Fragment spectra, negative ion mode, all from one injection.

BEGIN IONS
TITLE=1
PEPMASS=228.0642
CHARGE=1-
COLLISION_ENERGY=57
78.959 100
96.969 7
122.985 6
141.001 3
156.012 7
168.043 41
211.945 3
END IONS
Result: Fragments: 168.043 C4H11NO4P-, 122.985 C2H4O4P-, 96.969 H2O4P-, 78.959 O3P-. Composition C6H15NO6P-; not identified further. Estimated probability 1.00. Retention time: 561 s.

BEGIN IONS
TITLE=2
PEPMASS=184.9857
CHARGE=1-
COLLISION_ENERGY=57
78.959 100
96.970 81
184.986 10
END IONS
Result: Main product ions: 96.970 H2O4P-, 78.959 O3P-. C3H6O7P-; most likely C3H7O7P as [M-H]-. No structure assigned. Estimated probability 0.97. Retention time: 561 s.
Possible structures for C3H7O7P [M-H]- (probability): 3-phosphoglyceric acid, O=C(O)C(O)COP(=O)(O)O, p=0.14 | 2-phosphoglyceric acid, O=C(O)C(CO)OP(=O)(O)O, p=0.07 | none of these, p=0.79

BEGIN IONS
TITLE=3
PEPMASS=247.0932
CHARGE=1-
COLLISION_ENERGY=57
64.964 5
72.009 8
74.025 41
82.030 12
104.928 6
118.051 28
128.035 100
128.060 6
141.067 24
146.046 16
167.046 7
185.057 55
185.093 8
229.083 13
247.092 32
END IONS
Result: Composition C9H15N2O6-; not identified further. Estimated probability 1.00. Retention time: 562 s.

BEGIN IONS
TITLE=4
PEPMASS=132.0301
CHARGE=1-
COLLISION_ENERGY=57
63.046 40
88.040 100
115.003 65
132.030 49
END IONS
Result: Assigned ions: 115.003 C4H3O4-, 88.040 C3H6NO2-. Best structure, with high confidence: Aspartic acid, NC(CC(=O)O)C(=O)O (C4H7NO4, [M-H]-). Estimated probability 0.92. Retention time: 562 s.
Possible structures for C4H7NO4 [M-H]- (probability): Aspartic acid, NC(CC(=O)O)C(=O)O, p=0.92 | none of these, p=0.08

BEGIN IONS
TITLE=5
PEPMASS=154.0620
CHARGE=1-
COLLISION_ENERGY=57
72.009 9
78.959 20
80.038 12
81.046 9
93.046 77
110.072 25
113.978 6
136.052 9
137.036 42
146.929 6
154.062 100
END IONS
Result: Peaks explained: 137.036 C6H5N2O2-, 110.072 C5H8N3-, 93.046 C5H5N2-. [M-H]-, C6H9N3O2, C(=O)(O)C(N)Cc1cnc[nH]1, histidine [level 2]. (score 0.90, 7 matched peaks). Retention time: 563 s.

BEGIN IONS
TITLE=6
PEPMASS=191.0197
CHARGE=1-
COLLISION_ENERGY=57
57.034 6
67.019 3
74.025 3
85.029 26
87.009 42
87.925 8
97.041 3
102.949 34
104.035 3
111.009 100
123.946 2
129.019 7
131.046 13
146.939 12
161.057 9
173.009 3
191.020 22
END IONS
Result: Fragments: 173.009 C6H5O6-, 129.019 C5H5O4-, 111.009 C5H3O3-, 87.009 C3H3O3-, 85.029 C4H5O2-, 57.034 C3H5O-. [M-H]-, C6H8O7, O=C(O)CC(O)(CC(=O)O)C(=O)O, Citric acid [level 2]. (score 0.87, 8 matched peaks). Retention time: 566 s.

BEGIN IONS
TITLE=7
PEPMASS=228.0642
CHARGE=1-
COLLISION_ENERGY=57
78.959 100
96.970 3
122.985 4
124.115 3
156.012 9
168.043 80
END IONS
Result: Peaks explained: 168.043 C4H11NO4P-, 122.985 C2H4O4P-, 78.959 O3P-. Composition C6H15NO6P-; not identified further. Estimated probability 1.00. Retention time: 566 s.

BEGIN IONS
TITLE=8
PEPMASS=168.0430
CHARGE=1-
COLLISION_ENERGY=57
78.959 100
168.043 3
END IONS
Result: C4H11NO4P-; most likely C4H12NO4P as [M-H]-. No structure assigned. Likely class: Organic phosphoric acids and derivatives. Estimated probability 1.00. Retention time: 567 s.
Possible structures for C4H12NO4P [M-H]- (probability): Demanyl phosphate, CN(C)CCOP(=O)(O)O, p=0.46 | 2-(ethylamino)ethyl dihydrogen phosphate, CCNCCOP(=O)(O)O, p=0.09 | (2-amino-2-methylpropyl) dihydrogen phosphate, CC(C)(N)COP(=O)(O)O, p=0.03 | none of these, p=0.42

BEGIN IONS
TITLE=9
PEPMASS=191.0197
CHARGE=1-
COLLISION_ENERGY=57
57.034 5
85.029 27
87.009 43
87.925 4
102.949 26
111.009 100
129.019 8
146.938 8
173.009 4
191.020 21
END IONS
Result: The precursor loses H2O (water) to 173.009. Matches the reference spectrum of Citric acid. Formula C6H8O7, ion [M-H]-, structure O=C(O)CC(O)(CC(=O)O)C(=O)O. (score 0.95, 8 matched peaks). Retention time: 570 s.

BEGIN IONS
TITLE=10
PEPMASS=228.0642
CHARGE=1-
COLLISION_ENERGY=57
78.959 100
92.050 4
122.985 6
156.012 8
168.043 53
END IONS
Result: Composition C6H15NO6P-; not identified further. Estimated probability 1.00. Retention time: 570 s.

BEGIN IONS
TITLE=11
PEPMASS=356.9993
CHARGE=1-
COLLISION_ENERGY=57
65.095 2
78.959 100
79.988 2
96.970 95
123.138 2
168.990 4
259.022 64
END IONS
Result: Peaks explained: 259.022 C6H12O9P-, 168.990 C3H6O6P-, 96.970 H2O4P-, 78.959 O3P-. Composition C6H15O13P2-; not identified further. Estimated probability 0.99. Retention time: 571 s.

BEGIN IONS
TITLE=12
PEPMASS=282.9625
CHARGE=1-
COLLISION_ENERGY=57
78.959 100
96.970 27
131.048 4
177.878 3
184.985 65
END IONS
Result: Composition C3H9O11P2-; not identified further. This ion alone may not settle the call. Estimated probability 0.98. Retention time: 572 s.

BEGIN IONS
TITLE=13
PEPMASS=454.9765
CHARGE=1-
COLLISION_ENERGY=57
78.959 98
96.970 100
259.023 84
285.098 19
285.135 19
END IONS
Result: Not annotated. Retention time: 572 s.

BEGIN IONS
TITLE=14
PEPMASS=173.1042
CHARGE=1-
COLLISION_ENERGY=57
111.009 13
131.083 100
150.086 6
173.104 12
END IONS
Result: C6H13N4O2-; most likely C6H14N4O2 as [M-H]-. No structure assigned. Likely class: Carboxylic acids and derivatives. Estimated probability 0.98. Retention time: 573 s.
Possible structures for C6H14N4O2 [M-H]- (probability): Arginine, NC(N)=NCCCC(N)C(=O)O, p=0.38 | none of these, p=0.62

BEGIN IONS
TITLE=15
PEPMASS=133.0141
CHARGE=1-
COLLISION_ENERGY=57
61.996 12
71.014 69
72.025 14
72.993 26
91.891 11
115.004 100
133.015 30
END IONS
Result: Main product ions: 115.004 C4H3O4-, 72.993 C2HO3-, 71.014 C3H3O2-. Composition C4H5O5-; not identified further. Estimated probability 1.00. Retention time: 574 s.

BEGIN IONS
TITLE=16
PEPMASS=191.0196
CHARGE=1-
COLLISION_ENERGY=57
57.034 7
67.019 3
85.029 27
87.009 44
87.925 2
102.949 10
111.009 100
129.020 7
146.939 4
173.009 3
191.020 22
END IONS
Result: Losses: H2O (water) to 173.009. [M-H]- of Citric acid (C6H8O7); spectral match. C(=O)(O)CC(O)(CC(=O)O)C(=O)O. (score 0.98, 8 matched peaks). Retention time: 574 s.

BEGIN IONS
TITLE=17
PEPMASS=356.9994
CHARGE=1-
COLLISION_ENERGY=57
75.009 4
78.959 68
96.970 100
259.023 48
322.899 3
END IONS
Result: Fragment formulas: 259.023 C6H12O9P-, 96.970 H2O4P-, 78.959 O3P-, 75.009 C2H3O3-. Composition C6H15O13P2-; not identified further. Estimated probability 0.99. Retention time: 576 s.

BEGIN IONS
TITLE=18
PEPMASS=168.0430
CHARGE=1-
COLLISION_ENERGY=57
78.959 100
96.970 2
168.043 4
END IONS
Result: C4H11NO4P-; most likely C4H12NO4P as [M-H]-. No structure assigned. Estimated probability 1.00. Retention time: 576 s.
Possible structures for C4H12NO4P [M-H]- (probability): Demanyl phosphate, CN(C)CCOP(=O)(O)O, p=0.46 | 2-(ethylamino)ethyl dihydrogen phosphate, CCNCCOP(=O)(O)O, p=0.09 | (2-amino-2-methylpropyl) dihydrogen phosphate, CC(C)(N)COP(=O)(O)O, p=0.03 | none of these, p=0.42

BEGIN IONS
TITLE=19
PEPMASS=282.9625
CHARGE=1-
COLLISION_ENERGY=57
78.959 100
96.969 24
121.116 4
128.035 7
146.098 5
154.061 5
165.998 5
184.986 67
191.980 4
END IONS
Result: Composition C3H9O11P2-; not identified further. This ion alone may not settle the call. Estimated probability 0.98. Retention time: 577 s.

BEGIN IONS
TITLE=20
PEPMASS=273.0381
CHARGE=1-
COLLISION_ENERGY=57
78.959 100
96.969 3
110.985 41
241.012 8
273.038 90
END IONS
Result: Fragment formulas: 110.985 CH4O4P-, 78.959 O3P-. C7H14O9P-; most likely C7H15O9P as [M-H]-. No structure assigned. Estimated probability 1.00. Retention time: 577 s.
Possible structures for C7H15O9P [M-H]- (probability): COP(=O)(O)OC1C(O)C(O)C(O)C(O)C1O, p=0.48 | COP(=O)(O)OC1OC(CO)C(O)C(O)C1O, p=0.09 | COC1C(O)C(O)C(O)C(O)C1OP(=O)(O)O, p=0.04 | none of these, p=0.39

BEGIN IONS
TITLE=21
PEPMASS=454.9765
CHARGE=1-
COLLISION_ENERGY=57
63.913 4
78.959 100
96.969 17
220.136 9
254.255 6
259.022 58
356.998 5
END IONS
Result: Unknown. Retention time: 578 s.

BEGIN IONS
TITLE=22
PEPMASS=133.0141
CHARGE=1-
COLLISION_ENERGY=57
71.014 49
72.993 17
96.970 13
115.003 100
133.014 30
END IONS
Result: Peaks explained: 115.003 C4H3O4-, 71.014 C3H3O2-. Composition C4H5O5-; not identified further. Estimated probability 1.00. Retention time: 578 s.

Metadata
Sample origin: Homo sapiens; Rickettsia parkeri
Mass spectrometer: Thermo Q Exactive HF hybrid Orbitrap
Sample: strain: A549; material: A549 cells; treatment: Rickettsia parkeri infection; time: 4 days; genotype: Rickettsia parkeri & human
Study: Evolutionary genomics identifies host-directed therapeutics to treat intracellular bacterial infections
